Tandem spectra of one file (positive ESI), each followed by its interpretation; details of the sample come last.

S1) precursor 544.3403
60.081=0.064 = C3H10N+, 86.097=0.203 = C5H12N+, 104.107=0.864 = C5H14NO+, 105.110=0.060, 125.000=0.076 = C2H6O4P+, 184.073=1.000 = C5H15NO4P+
185.076=0.046, 187.112=0.154 = C13H15O+, 544.341=0.098 = C28H51NO7P+ (precursor)
Interpretation: Lipid: LPC 20:4 (C28H50NO7P, [M+H]+). Retention time: 305 s.

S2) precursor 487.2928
69.070=0.147 = C5H9+, 81.070=0.232 = C6H9+, 93.070=0.150 = C7H9+, 95.086=0.312 = C7H11+, 107.085=0.192 = C8H11+, 109.101=0.329 = C8H13+
119.086=0.139 = C9H11+, 121.101=0.252 = C9H13+, 133.101=0.139 = C10H13+, 149.096=0.132 = C10H13O+, 165.092=0.141 = C10H13O2+, 187.112=0.435 = C13H15O+
299.258=0.353 = C18H35O3+, 487.287=1.000 = C25H43O9+ (precursor)
Interpretation: Ion C25H43O9+; neutral C25H42O9, RDBE 5; structure open. Retention time: 306 s.

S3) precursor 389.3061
81.070=0.561 = C6H9+, 95.086=0.222 = C7H11+, 107.086=0.205 = C8H11+, 115.075=0.214 = C6H11O2+, 121.101=0.199 = C9H13+, 133.101=0.199 = C10H13+
135.117=0.380 = C10H15+, 147.117=0.227 = C11H15+, 149.133=0.213 = C11H17+, 161.133=0.537 = C12H17+, 175.148=0.264 = C13H19+, 235.169=0.241 = C15H23O2+
371.295=1.000 = C25H39O2+, 372.298=0.302
Interpretation: Composition C25H41O3+; not identified further. Likely class: Steroids and steroid derivatives. (p = 1.00). Retention time: 307 s.
Structure candidates for C25H42O4 [M+H-H2O]+, most likely first: Methyl Deoxycholate, COC(=O)CCC(C)C1CCC2C3CCC4CC(O)CCC4(C)C3CC(O)C12C, p=0.23; COC1CCC2(C)C(CCC3C2CC(O)C2(C)C(C(C)CCC(=O)O)CCC32)C1, p=0.03; something else, p=0.74

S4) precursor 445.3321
69.070=0.107 = C5H9+, 81.070=0.150 = C6H9+, 83.086=0.076 = C6H11+, 93.070=0.078 = C7H9+, 95.086=0.172 = C7H11+, 107.086=0.124 = C8H11+
109.101=0.158 = C8H13+, 121.101=0.099 = C9H13+, 123.117=0.080 = C9H15+, 149.096=1.000 = C10H13O+, 149.133=0.080 = C11H17+, 150.100=0.497
427.321=0.167 = C28H43O3+, 445.329=0.118 = C28H45O4+ (precursor)
Interpretation: Composition C28H45O4+; not identified further. (p = 0.99). Retention time: 309 s.

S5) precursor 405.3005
81.070=0.310 = C6H9+, 95.086=0.283 = C7H11+, 105.070=0.341 = C8H9+, 133.101=0.322 = C10H13+, 145.101=0.294 = C11H13+, 147.117=0.363 = C11H15+
159.117=0.736 = C12H15+, 161.133=0.409 = C12H17+, 199.148=0.305 = C15H19+, 337.253=0.370 = C24H33O+, 355.263=0.550 = C24H35O2+, 369.279=1.000 = C25H37O2+
370.283=0.294, 387.290=0.660 = C25H39O3+
Interpretation: Composition C25H41O4+; not identified further. (p = 1.00). Retention time: 312 s.

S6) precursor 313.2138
81.070=0.047 = C6H9+, 95.086=0.066 = C7H11+, 109.101=0.042 = C8H13+, 119.086=0.046 = C9H11+, 133.101=0.258 = C10H13+, 145.101=0.079 = C11H13+
155.086=0.041 = C12H11+, 159.117=0.140 = C12H15+, 173.133=0.066 = C13H17+, 197.132=0.059 = C15H17+, 211.148=0.080 = C16H19+, 253.195=1.000 = C19H25+
254.198=0.230, 313.216=0.126 = C21H29O2+ (precursor)
Interpretation: Composition C21H29O2+; not identified further. (p = 1.00). Retention time: 312 s.

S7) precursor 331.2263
58.066=0.064, 81.070=0.055 = C6H9+, 88.076=0.069, 91.054=0.169 = C7H7+, 95.086=0.075 = C7H11+, 106.086=0.058
149.060=0.062 = C9H9O2+, 159.117=0.109 = C12H15+, 173.133=0.053 = C13H17+, 211.148=0.068 = C16H19+, 240.269=0.086, 253.195=1.000 = C19H25+
254.198=0.206, 312.326=0.054
Interpretation: Composition C21H31O3+; not identified further. (p = 1.00). Retention time: 313 s.

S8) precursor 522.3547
59.061=0.136, 69.070=0.110 = C5H9+, 81.070=0.186 = C6H9+, 86.097=0.158 = C5H12N+, 93.070=0.127 = C7H9+, 95.086=0.180 = C7H11+
104.107=0.998 = C5H14NO+, 107.086=0.144 = C8H11+, 109.101=0.282 = C8H13+, 121.101=0.160 = C9H13+, 123.117=0.118 = C9H15+, 149.096=0.258 = C10H13O+
184.073=1.000 = C5H15NO4P+, 522.359=0.154 = C26H53NO7P+ (precursor)
Interpretation: lysophosphatidylcholine; LPC 18:1; C26H52NO7P; [M+H]+. The chain is known only by its carbons and double bonds. Retention time: 314 s.

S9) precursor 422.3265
145.101=0.392 = C11H13+, 149.133=0.170 = C11H17+, 213.164=0.126 = C16H21+, 215.180=0.187 = C16H23+, 309.257=1.000 = C23H33+, 310.260=0.267
337.252=0.325 = C24H33O+, 355.264=0.743 = C24H35O2+, 356.267=0.205, 369.279=0.227 = C25H37O2+, 373.274=0.675 = C24H37O3+, 374.278=0.184
405.300=0.562 = C25H41O4+, 406.304=0.164
Interpretation: methyl (3alpha)-3-hydroxy-12-oxocholan-24-oate, COC(=O)CCC(C)C1CCC2C3CCC4CC(O)CCC4(C)C3CC(=O)C12C or a close isomer (C25H40O4, [M+NH4]+). Likely class: Steroids and steroid derivatives. (p = 0.91). Retention time: 314 s.
Structure candidates for C25H40O4 [M+NH4]+, most likely first: methyl (3alpha)-3-hydroxy-12-oxocholan-24-oate, COC(=O)CCC(C)C1CCC2C3CCC4CC(O)CCC4(C)C3CC(=O)C12C, p=0.36; COC1CCC2(C)C(CCC3C2CC(=O)C2(C)C(C(C)CCC(=O)O)CCC32)C1, p=0.09; COC(=O)CCC(C)C1CCC2C3CCC4CCCCC4(C)C3C(O)C(=O)C12C, p=0.03; something else, p=0.52

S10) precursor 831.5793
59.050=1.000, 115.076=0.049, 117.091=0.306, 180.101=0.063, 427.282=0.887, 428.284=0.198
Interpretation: Unassigned. Retention time: 316 s.

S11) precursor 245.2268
57.070=0.371 = C4H9+, 58.074=0.231, 71.086=0.230 = C5H11+, 81.070=0.229 = C6H9+, 95.086=0.271 = C7H11+, 119.086=0.171 = C9H11+
121.101=0.263 = C9H13+, 133.101=0.315 = C10H13+, 135.117=0.199 = C10H15+, 147.117=0.292 = C11H15+, 149.133=0.165 = C11H17+, 161.133=0.258 = C12H17+
175.148=0.194 = C13H19+, 245.226=1.000 = C18H29+ (precursor)
Interpretation: Composition C18H29+; not identified further. (p = 1.00). Retention time: 317 s.

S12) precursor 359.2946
81.070=0.641 = C6H9+, 95.086=0.771 = C7H11+, 107.086=0.290 = C8H11+, 109.101=0.529 = C8H13+, 121.101=0.524 = C9H13+, 123.117=0.233 = C9H15+
135.117=0.825 = C10H15+, 149.133=0.770 = C11H17+, 163.148=0.475 = C12H19+, 177.164=0.279 = C13H21+, 181.122=0.209 = C11H17O2+, 195.138=0.396 = C12H19O2+
249.185=0.200 = C16H25O2+, 359.295=1.000 = C24H39O2+ (precursor)
Interpretation: Lithocholic acid, C24H40O3, [M+H-H2O]+, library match (level 2). SMILES CC(CCC(=O)O)C1CCC2C3CCC4CC(O)CCC4(C)C3CCC12C. Retention time: 322 s.

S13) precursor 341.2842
81.070=0.179 = C6H9+, 85.065=0.217 = C5H9O+, 95.086=0.231 = C7H11+, 109.101=0.168 = C8H13+, 121.101=0.145 = C9H13+, 135.117=0.190 = C10H15+
149.133=0.122 = C11H17+, 159.117=0.133 = C12H15+, 213.164=0.203 = C16H21+, 227.180=0.127 = C17H23+, 264.268=0.202, 323.273=1.000 = C24H35+
324.277=0.325, 341.285=0.816 = C24H37O+ (precursor)
Interpretation: Composition C24H37O+; not identified further. Likely class: Steroids and steroid derivatives. (p = 1.00). Retention time: 322 s.

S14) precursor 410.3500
57.070=0.141 = C4H9+, 69.070=0.095 = C5H9+, 71.086=0.116 = C5H11+, 81.070=0.122 = C6H9+, 85.101=0.105 = C6H13+, 89.060=0.533
95.086=0.134 = C7H11+, 109.101=0.118 = C8H13+, 121.101=0.074 = C9H13+, 123.117=0.063 = C9H15+, 133.086=0.307, 149.096=1.000 = C10H13O+
239.149=0.186 = C10H23O6+, 393.319=0.151
Interpretation: Ion C21H48NO6+, likely [M+NH4]+ of C21H44O6; structure open. Likely class: Organooxygen compounds. (p = 0.98). Retention time: 323 s.
Structure candidates for C21H44O6 [M+NH4]+, most likely first: 2-[2-[2-[2-(2-undecoxyethoxy)ethoxy]ethoxy]ethoxy]ethanol, CCCCCCCCCCCOCCOCCOCCOCCOCCO, p=0.48; CCCCCCC(C)CCCOCCOCCOCCOCCOCCO, p=0.03; something else, p=0.49

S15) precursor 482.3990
70.066=1.000 = C4H8N+, 104.107=0.116 = C5H14NO+, 280.263=0.120 = C18H34NO+, 308.258=0.117 = C19H34NO2+, 464.385=0.116, 465.388=0.042
Interpretation: Formula only (level 4): C32H51NO2, [M+H]+. Retention time: 327 s.

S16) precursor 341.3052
57.070=0.287 = C4H9+, 60.045=0.235, 67.055=0.235 = C5H7+, 69.070=0.572 = C5H9+, 75.045=0.278 = C3H7O2+, 81.070=0.736 = C6H9+
83.086=0.566 = C6H11+, 86.060=0.238, 95.086=1.000 = C7H11+, 97.101=0.693 = C7H13+, 109.101=0.610 = C8H13+, 123.117=0.263 = C9H15+
133.101=0.241 = C10H13+, 298.274=0.253
Interpretation: Composition C21H41O3+; not identified further. (p = 1.00). Retention time: 328 s.
Structure candidates for C21H40O3 [M+H]+, most likely first: (2-heptadec-8-enyl-1,3-dioxolan-4-yl)methanol, CCCCCCCCC=CCCCCCCCC1OCC(CO)O1, p=0.14; something else, p=0.86

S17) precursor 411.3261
57.070=0.214 = C4H9+, 69.070=0.128 = C5H9+, 71.086=0.233 = C5H11+, 95.086=0.209 = C7H11+, 107.086=0.203 = C8H11+, 109.101=0.222 = C8H13+
145.101=0.149 = C11H13+, 159.081=0.194 = C11H11O+, 173.096=0.202 = C12H13O+, 285.186=0.260 = C19H25O2+, 285.222=0.315 = C20H29O+, 299.200=0.386 = C20H27O2+
343.222=0.201, 411.329=1.000 = C28H43O2+ (precursor)
Interpretation: Composition C28H43O2+; not identified further. (p = 0.98). Retention time: 328 s.

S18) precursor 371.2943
81.070=0.634 = C6H9+, 93.070=0.472 = C7H9+, 95.086=0.828 = C7H11+, 107.086=0.712 = C8H11+, 109.101=0.702 = C8H13+, 119.086=0.364 = C9H11+
121.101=0.731 = C9H13+, 133.101=0.439 = C10H13+, 135.117=1.000 = C10H15+, 147.117=0.497 = C11H15+, 149.133=0.415 = C11H17+, 159.117=0.380 = C12H15+
191.180=0.656 = C14H23+, 371.295=0.646 = C25H39O2+ (precursor)
Interpretation: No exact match. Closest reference: Ursolic acid, CC1CCC2(C(=O)O)CCC3(C)C(=CCC4C5(C)CCC(O)C(C)(C)C5CCC43C)C2C1C ([M+H-H2O]+ 439.3571), shifted by -68.0626 (-C5H8). That gives C25H39O2+. Treat the relationship as a lead only. Retention time: 332 s.

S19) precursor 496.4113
70.065=1.000 = C4H8N+, 104.107=0.122 = C5H14NO+, 294.279=0.109 = C19H36NO+, 322.274=0.113 = C20H36NO2+, 455.350=0.052, 478.400=0.119 = C28H52N3O3+
479.350=0.058
Interpretation: Ion formula probably C28H54N3O4+. (p = 0.76). Retention time: 334 s.

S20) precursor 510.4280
70.065=1.000 = C4H8N+, 104.107=0.114 = C5H14NO+, 308.294=0.089 = C20H38NO+, 336.289=0.096 = C21H38NO2+, 492.416=0.100 = C29H54N3O3+
Interpretation: Ion C29H56N3O4+, likely [M+H]+ of C29H55N3O4; structure open. (p = 0.91). Retention time: 339 s.

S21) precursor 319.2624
69.070=0.076 = C5H9+, 81.070=0.062 = C6H9+, 83.086=0.078 = C6H11+, 93.070=0.063 = C7H9+, 95.085=0.066 = C7H11+, 109.101=0.088 = C8H13+
121.101=0.064 = C9H13+, 123.117=0.065 = C9H15+, 147.117=0.070 = C11H15+, 165.091=0.289 = C10H13O2+, 189.127=0.078 = C13H17O+, 301.143=0.061
301.252=0.125 = C21H33O+, 319.263=1.000 = C21H35O2+ (precursor)
Interpretation: Composition C21H35O2+; not identified further. (p = 0.95). Retention time: 340 s.

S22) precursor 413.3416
109.101=0.056 = C8H13+, 121.065=0.107 = C8H9O+, 135.080=0.064 = C9H11O+, 159.081=0.061 = C11H11O+, 175.112=0.090 = C12H15O+, 215.143=0.171 = C15H19O+
229.159=0.159 = C16H21O+, 233.154=0.060 = C15H21O2+, 241.159=0.059 = C17H21O+, 247.169=0.253 = C16H23O2+, 259.169=0.177 = C17H23O2+, 301.216=0.088 = C20H29O2+
395.331=0.060 = C28H43O+, 413.342=1.000 = C28H45O2+ (precursor)
Interpretation: Composition C28H45O2+; not identified further. (p = 0.97). Retention time: 342 s.

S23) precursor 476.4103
69.070=0.463 = C5H9+, 81.070=1.000 = C6H9+, 83.086=0.248 = C6H11+, 93.070=0.454 = C7H9+, 95.086=0.829 = C7H11+, 107.086=0.698 = C8H11+
109.101=0.992 = C8H13+, 119.086=0.353 = C9H11+, 121.101=0.542 = C9H13+, 123.117=0.589 = C9H15+, 133.101=0.316 = C10H13+, 135.117=0.595 = C10H15+
147.117=0.411 = C11H15+, 149.133=0.451 = C11H17+
Interpretation: Ion C30H54NO3+, likely [M+NH4]+ of C30H50O3; structure open. (p = 0.95). Retention time: 349 s.

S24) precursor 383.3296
69.070=0.109 = C5H9+, 81.070=0.134 = C6H9+, 83.086=0.113 = C6H11+, 95.086=0.300 = C7H11+, 97.101=0.117 = C7H13+, 105.070=0.118 = C8H9+
109.101=0.510 = C8H13+, 121.101=0.139 = C9H13+, 133.101=0.189 = C10H13+, 135.117=0.111 = C10H15+, 157.102=0.133 = C12H13+, 365.321=0.246 = C27H41+
366.323=0.109, 383.331=1.000 = C27H43O+ (precursor)
Interpretation: Composition C27H43O+; not identified further. Likely class: Steroids and steroid derivatives. (p = 1.00). Retention time: 350 s.

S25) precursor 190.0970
66.034=0.084 = C4H4N+, 84.045=0.171 = C4H6NO+, 87.019=0.067, 104.045=0.100, 107.060=0.402 = C6H7N2+, 125.071=0.408 = C6H9N2O+
126.074=0.040, 130.025=0.193, 147.051=0.052, 148.087=0.142 = C8H10N3+, 149.082=0.069, 150.055=0.099
150.066=0.063 = C7H8N3O+, 190.097=1.000 = C10H12N3O+ (precursor)
Interpretation: Ion C10H12N3O+, likely [M+H]+ of C10H11N3O; structure open. (p = 0.91). Retention time: 359 s.
Structure candidates for C10H11N3O [M+H]+, most likely first: Cc1cc(C)n2c(=O)cc(C)nc2n1 (in silico), p=0.22; something else, p=0.78

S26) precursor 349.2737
71.086=0.035 = C5H11+, 73.029=0.090 = C3H5O2+, 89.060=0.039, 121.101=0.035 = C9H13+, 123.080=0.184 = C8H11O+, 151.096=0.041
179.143=0.833 = C12H19O+, 180.147=0.094, 293.210=0.100 = C18H29O3+, 331.263=0.036 = C22H35O2+, 349.274=1.000 = C22H37O3+ (precursor)
Interpretation: Composition C22H37O3+; not identified further. (p = 0.99). Retention time: 359 s.

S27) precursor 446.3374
95.086=0.058 = C7H11+, 150.068=0.111 = C9H10O2+•, 151.076=1.000 = C9H11O2+, 152.080=0.091, 175.112=0.055 = C12H15O+, 177.091=0.245 = C11H13O2+
187.112=0.073 = C13H15O+, 189.091=0.073 = C12H13O2+, 191.107=0.351 = C12H15O2+, 205.122=0.174 = C13H17O2+, 400.334=0.106 = C25H42N3O+, 428.327=0.173 = C26H42N3O2+
429.332=0.061, 446.339=0.328 = C26H44N3O3+ (precursor)
Interpretation: Level 4: C26H43N3O3 | [M+H]+. Retention time: 359 s.

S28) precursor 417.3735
81.070=0.065 = C6H9+, 95.086=0.093 = C7H11+, 109.101=0.079 = C8H13+, 119.086=0.072 = C9H11+, 121.101=0.130 = C9H13+, 123.117=0.106 = C9H15+
135.118=0.062 = C10H15+, 147.117=0.071 = C11H15+, 173.133=0.102 = C13H17+, 289.252=0.068 = C20H33O+, 381.352=0.189 = C28H45+, 399.362=1.000 = C28H47O+
400.367=0.292
Interpretation: Ion C28H49O2+, likely [M+H]+ of C28H48O2; structure open. (p = 0.87). Retention time: 360 s.
Structure candidates for C28H48O2 [M+H]+, most likely first: CC(C)CCCC(C)C1CC(C)(O)C2C3=CCC4CC(O)CCC4(C)C3CCC12C, p=0.11; CC(C)CCCC(C)C1CC(O)C2(C)C3=CCC4CC(O)CCC4(C)C3CCC12C, p=0.05; CC(C)CCCC(C)C1CCC2C3C(CCC12C)C1(C)CCC(O)CC1=CC3(C)O, p=0.03; something else, p=0.81

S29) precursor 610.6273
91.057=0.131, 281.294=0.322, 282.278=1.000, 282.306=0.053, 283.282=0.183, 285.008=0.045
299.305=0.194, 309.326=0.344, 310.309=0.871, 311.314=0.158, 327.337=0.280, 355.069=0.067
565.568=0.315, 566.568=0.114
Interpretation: No confident match or formula. Retention time: 361 s.

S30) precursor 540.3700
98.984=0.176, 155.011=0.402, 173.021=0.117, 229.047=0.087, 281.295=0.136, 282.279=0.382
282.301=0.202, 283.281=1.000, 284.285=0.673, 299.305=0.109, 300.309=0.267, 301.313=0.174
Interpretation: Unknown. Retention time: 370 s.

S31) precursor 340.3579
57.071=0.023 = C4H9+, 88.076=0.172 = C4H10NO+, 221.785=0.015, 340.358=1.000 = C22H46NO+ (precursor)
Interpretation: Composition C22H46NO+; not identified further. (p = 0.97). Retention time: 371 s.
Structure candidates for C22H45NO [M+H]+, most likely first: Docosanamide, CCCCCCCCCCCCCCCCCCCCCC(N)=O, p=0.24; 4-octadecylmorpholine, CCCCCCCCCCCCCCCCCCN1CCOCC1, p=0.07; 4-(16-methylheptadecyl)morpholine, CC(C)CCCCCCCCCCCCCCCN1CCOCC1, p=0.05; something else, p=0.64

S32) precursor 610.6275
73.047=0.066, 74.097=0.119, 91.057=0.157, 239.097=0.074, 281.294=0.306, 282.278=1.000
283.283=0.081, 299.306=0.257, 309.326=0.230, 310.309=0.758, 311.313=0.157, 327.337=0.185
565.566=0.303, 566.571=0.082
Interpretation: No annotation. Retention time: 372 s.

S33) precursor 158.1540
57.070=0.071 = C4H9+, 60.045=0.067 = C2H6NO+, 72.045=0.022 = C3H6NO+, 74.938=0.072, 98.060=0.064, 99.081=0.119 = C6H11O+
100.076=0.237 = C5H10NO+, 102.091=0.353 = C5H12NO+, 115.087=0.033, 115.964=0.165, 117.960=0.102, 133.975=0.031
142.086=0.030, 158.154=1.000 = C9H20NO+ (precursor)
Interpretation: Ion C9H20NO+, likely [M+H]+ of C9H19NO; structure open. (p = 0.92). Retention time: 372 s.

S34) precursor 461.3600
69.070=0.231 = C5H9+, 81.070=0.121 = C6H9+, 83.085=0.091 = C6H11+, 89.059=0.068, 95.085=0.066 = C7H11+, 107.085=0.066 = C8H11+
109.101=0.101 = C8H13+, 119.086=1.000 = C9H11+, 120.089=0.110, 123.117=0.086 = C9H15+, 135.080=0.135 = C9H11O+, 139.075=0.092 = C8H11O2+
165.091=0.083 = C10H13O2+, 406.327=0.067
Interpretation: Composition C29H49O4+; not identified further. (p = 0.93). Retention time: 376 s.

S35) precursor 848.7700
57.070=0.352 = C4H9+, 67.055=0.411 = C5H7+, 69.070=0.139 = C5H9+, 71.086=0.446 = C5H11+, 81.070=0.802 = C6H9+, 83.086=0.340 = C6H11+
85.101=0.368 = C6H13+, 95.086=0.766 = C7H11+, 109.101=0.410 = C8H13+, 123.117=0.146 = C9H15+, 239.236=0.111 = C16H31O+, 551.502=0.521 = C35H67O4+
575.502=1.000 = C37H67O4+, 576.506=0.346
Interpretation: Level 3: TG 50:2 | C53H98O6 | [M+NH4]+. Retention time: 389 s.

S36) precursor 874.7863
57.070=0.539 = C4H9+, 67.055=0.615 = C5H7+, 69.070=0.352 = C5H9+, 71.086=0.524 = C5H11+, 81.070=0.801 = C6H9+, 83.086=0.439 = C6H11+
85.101=0.412 = C6H13+, 93.070=0.443 = C7H9+, 95.086=1.000 = C7H11+, 97.101=0.371 = C7H13+, 109.101=0.530 = C8H13+, 121.101=0.344 = C9H13+
577.521=0.323 = C37H69O4+, 601.519=0.500 = C39H69O4+
Interpretation: [M+NH4]+ of TG 52:3, C55H100O6 (rule-based lipid annotation). Sum composition; the individual chains are not resolved. Retention time: 389 s.

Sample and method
Sample origin: Rattus norvegicus
Acquired on: Q Exactive
Material: feces
Project: ONR RatStudy
